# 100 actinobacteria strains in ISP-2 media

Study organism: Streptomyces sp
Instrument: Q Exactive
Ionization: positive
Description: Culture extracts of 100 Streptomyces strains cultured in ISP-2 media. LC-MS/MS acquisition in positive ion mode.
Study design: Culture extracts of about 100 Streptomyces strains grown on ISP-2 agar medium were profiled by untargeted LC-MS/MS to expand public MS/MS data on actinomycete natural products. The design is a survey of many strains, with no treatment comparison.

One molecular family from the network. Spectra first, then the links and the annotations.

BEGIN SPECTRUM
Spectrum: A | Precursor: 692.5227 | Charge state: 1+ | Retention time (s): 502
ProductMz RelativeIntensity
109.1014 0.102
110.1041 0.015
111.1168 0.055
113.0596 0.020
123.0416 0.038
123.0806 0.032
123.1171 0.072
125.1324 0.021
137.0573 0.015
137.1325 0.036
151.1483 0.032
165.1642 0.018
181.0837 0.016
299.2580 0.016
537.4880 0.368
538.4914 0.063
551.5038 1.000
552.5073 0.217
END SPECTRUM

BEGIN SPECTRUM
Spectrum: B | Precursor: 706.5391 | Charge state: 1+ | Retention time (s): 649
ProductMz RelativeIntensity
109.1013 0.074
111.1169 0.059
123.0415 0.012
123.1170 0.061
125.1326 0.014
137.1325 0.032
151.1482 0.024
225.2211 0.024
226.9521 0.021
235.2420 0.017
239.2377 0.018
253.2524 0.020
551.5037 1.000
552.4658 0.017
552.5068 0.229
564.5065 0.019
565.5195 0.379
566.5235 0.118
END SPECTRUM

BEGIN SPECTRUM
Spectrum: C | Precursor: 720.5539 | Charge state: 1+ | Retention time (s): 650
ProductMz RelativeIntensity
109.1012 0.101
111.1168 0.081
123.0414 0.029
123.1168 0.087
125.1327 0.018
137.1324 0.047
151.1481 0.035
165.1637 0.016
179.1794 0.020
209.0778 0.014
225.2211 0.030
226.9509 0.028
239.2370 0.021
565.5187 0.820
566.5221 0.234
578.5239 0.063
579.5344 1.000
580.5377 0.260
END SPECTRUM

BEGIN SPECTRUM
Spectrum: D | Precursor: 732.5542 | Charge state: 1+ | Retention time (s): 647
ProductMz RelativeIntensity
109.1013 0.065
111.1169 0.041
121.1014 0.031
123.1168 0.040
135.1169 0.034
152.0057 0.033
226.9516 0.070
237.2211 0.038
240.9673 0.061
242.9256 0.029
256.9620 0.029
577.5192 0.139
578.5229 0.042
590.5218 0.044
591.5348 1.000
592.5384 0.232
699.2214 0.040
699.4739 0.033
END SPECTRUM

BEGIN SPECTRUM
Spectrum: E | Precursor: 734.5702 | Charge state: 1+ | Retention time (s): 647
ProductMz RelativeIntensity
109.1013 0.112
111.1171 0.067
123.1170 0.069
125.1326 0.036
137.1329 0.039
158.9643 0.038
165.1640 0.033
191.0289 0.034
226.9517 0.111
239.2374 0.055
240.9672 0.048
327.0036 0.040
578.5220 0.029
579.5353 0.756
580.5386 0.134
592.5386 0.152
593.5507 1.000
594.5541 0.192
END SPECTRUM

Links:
C to E: +14.0163, +CH2
D to E: +2.0160, +H2
B to C: +14.0148, +CH2
A to C: +28.0312, +C2H4

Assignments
E: phosphatidylethanolamine; PE 35:0; C40H80NO8P; [M+H]+. Sum composition; the individual chains are not resolved.
C: [M+H]+ of PE 34:0, C39H78NO8P (rule-based lipid annotation). Only the total of carbons and double bonds is known.
D: [M+H]+ of PE 35:1, C40H78NO8P (rule-based lipid annotation). Only the total of carbons and double bonds is known.
B: Fragments are those of a phosphatidylethanolamine. Mass fits PE 33:0, C38H76NO8P, as [M+H]+.
A: phosphatidylethanolamine; PE 32:0; C37H74NO8P; [M+H]+.
